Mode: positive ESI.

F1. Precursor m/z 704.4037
70.068 <4>
115.088 <10>
132.104 <5>
136.077 <4>
157.136 <5>
198.126 <22>
226.121 <100>
227.124 <12>
264.137 <4>
292.132 <3>
295.168 <7>
361.191 <4>
389.186 <28> C19H25N4O5+
390.188 <7>
405.217 <8>
410.244 <4>
423.228 <6>
503.255 <11> C25H35N4O7+
504.258 <3>
520.281 <83> C25H38N5O7+
521.284 <24>
522.287 <4>
573.308 <6>
704.404 <4> C34H54N7O9+ (precursor)
-> C34H54N7O9+; most likely C34H53N7O9 as [M+H]+. No structure assigned. Class: Polypeptides. Retention 4.0 min.

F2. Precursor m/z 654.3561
70.070 <4>
129.105 <6>
136.078 <27>
137.080 <4>
169.135 <3>
217.134 <5> C13H17N2O+
226.123 <3>
226.158 <4>
229.157 <100> C11H21N2O3+
230.159 <13>
245.120 <3>
263.140 <5> C14H19N2O3+
299.142 <56> C17H19N2O3+
300.147 <14>
326.210 <6>
327.138 <37> C23H19O2+
328.141 <10>
328.227 <7>
340.165 <7>
422.689 <3>
426.205 <4>
-> C34H48N5O8+; most likely C34H47N5O8 as [M+H]+. No structure assigned. Class: Carboxylic acids and derivatives. Retention 4.2 min.
Possible structures for C34H47N5O8 [M+H]+ (probability): CC(C)CC(NC(=O)C1CCCN1C(=O)C(NC(=O)C(Cc1ccc(O)cc1)NC(=O)C(N)Cc1ccc(O)cc1)C(C)C)C(=O)O 0.18; CCC(C)C(NC(=O)C1CCCN1C(=O)C(NC(=O)C(Cc1ccc(O)cc1)NC(=O)C(N)Cc1ccc(O)cc1)C(C)C)C(=O)O (in silico) 0.03; not listed 0.79

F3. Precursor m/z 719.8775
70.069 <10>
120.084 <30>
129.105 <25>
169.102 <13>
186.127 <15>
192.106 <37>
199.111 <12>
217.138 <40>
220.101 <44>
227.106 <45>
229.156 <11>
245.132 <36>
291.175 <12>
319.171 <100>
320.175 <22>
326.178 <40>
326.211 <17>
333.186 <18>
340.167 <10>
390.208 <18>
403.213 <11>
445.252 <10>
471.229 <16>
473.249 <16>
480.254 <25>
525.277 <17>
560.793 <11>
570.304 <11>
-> No annotation. Retention 5.0 min.

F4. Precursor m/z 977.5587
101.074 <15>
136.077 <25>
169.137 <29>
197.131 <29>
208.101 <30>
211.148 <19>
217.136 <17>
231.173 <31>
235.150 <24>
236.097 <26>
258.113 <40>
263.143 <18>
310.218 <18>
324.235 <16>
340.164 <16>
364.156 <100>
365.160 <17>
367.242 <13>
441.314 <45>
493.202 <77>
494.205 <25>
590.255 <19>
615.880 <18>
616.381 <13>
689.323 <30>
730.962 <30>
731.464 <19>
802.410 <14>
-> No annotation. Retention 5.2 min.

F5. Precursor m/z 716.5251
184.074 <7> C5H15NO4P+
239.239 <5> C16H31O+
306.282 <8> C20H36NO+
308.297 <12> C20H38NO+
309.301 <5>
313.283 <9>
575.509 <100> C37H67O4+
576.513 <49>
577.524 <11> C37H69O4+
603.544 <5>
-> The ion is C39H75NO8P+. Class: Glycerophospholipids. Retention 9.7 min.

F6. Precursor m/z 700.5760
121.104 <4>
184.075 <18>
252.272 <7>
264.270 <100> C18H34N+
265.275 <17>
282.285 <13>
283.283 <4>
365.107 <7>
502.501 <10> C34H64NO+
520.510 <21> C34H66NO2+
521.516 <7>
575.501 <9>
577.526 <5>
599.507 <5> C39H67O4+
601.530 <6>
603.534 <6> C39H71O4+
682.569 <10>
-> Level 3: HexCer 18:1;O2/16:0 | C40H77NO8 | [M+H]+. Retention 10.4 min.

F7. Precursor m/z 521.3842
95.089 <4>
109.102 <4> C8H13+
127.115 <5>
190.903 <3>
270.319 <4>
271.192 <17> C15H27O4+
272.198 <4>
293.175 <10> C15H26NaO4+
294.175 <4>
299.225 <10>
321.202 <6>
327.254 <10>
355.288 <10>
411.351 <36> C25H47O4+
412.357 <6>
433.333 <9>
521.386 <100> C29H54NaO6+ (precursor)
-> C29H54NaO6+; most likely C29H54O6 as [M+Na]+. No structure assigned. Class: Glycerolipids. Retention 10.8 min.

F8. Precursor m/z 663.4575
107.969 <3>
363.175 <4>
383.146 <9>
439.209 <28>
440.210 <8>
495.270 <100> C30H40O4P+
496.273 <40>
497.273 <7>
551.331 <78> C34H48O4P+
552.338 <29> C34H49O4P+•
553.345 <6>
577.447 <10>
578.454 <3>
603.465 <5>
607.396 <44> C38H56O4P+
608.400 <22> C38H57O4P+•
609.405 <4>
663.457 <19> C42H64O4P+ (precursor)
-> C42H63O4P, seen as [M+H]+. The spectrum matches Tris(2,4-di-tert-butylphenyl)phosphate, CC(C)(C)c1ccc(OP(=O)(Oc2ccc(C(C)(C)C)cc2C(C)(C)C)Oc2ccc(C(C)(C)C)cc2C(C)(C)C)c(C(C)(C)C)c1 (MSI level 2). Class: Organic phosphoric acids and derivatives. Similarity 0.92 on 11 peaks. Retention 11.8 min.

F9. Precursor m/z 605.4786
109.103 <2> C8H13+
183.175 <4> C12H23O+
211.208 <2> C14H27O+
239.243 <2>
299.224 <2> C17H31O4+
321.203 <2> C17H30NaO4+
327.256 <13> C19H35O4+
328.255 <2>
349.241 <3>
350.239 <1>
355.288 <7> C21H39O4+
356.290 <3>
377.271 <5>
383.321 <7>
384.321 <4>
405.299 <4> C23H42NaO4+
411.346 <3>
495.444 <15> C31H59O4+
496.448 <5>
517.423 <6> C31H58NaO4+
518.430 <4>
605.477 <100> C35H66NaO6+ (precursor)
-> Ion formula probably C35H66NaO6+. Retention 12.5 min.

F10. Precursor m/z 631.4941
183.175 <5> C12H23O+
327.257 <11>
328.263 <4>
349.238 <5>
353.271 <5> C21H37O4+
375.256 <3>
377.264 <2>
383.317 <3>
409.335 <5> C25H45O4+
410.335 <2>
431.321 <5>
432.323 <2>
521.461 <11> C33H61O4+
522.466 <6>
543.443 <7>
544.453 <3> C35H60O4+•
545.458 <2>
631.497 <100> C37H68NaO6+ (precursor)
-> C37H68NaO6+; most likely C37H68O6 as [M+Na]+. No structure assigned. Class: Glycerolipids. Retention 12.5 min.

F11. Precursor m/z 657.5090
149.139 <4>
353.272 <5> C21H37O4+
355.285 <11>
377.267 <8> C21H38NaO4+
407.322 <7>
547.481 <9>
548.479 <5>
591.500 <37>
592.502 <13>
657.508 <100> C39H70NaO6+ (precursor)
-> C39H70NaO6+; most likely C39H70O6 as [M+Na]+. No structure assigned. Class: Glycerolipids. Retention 12.5 min.

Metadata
Source given for the study: food metagenome
Mass spectrometer: maXis
Method: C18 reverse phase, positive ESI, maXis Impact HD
Material: food
Extract: ethanol-water
Data set: GFOP - Food - Plate1-26;28
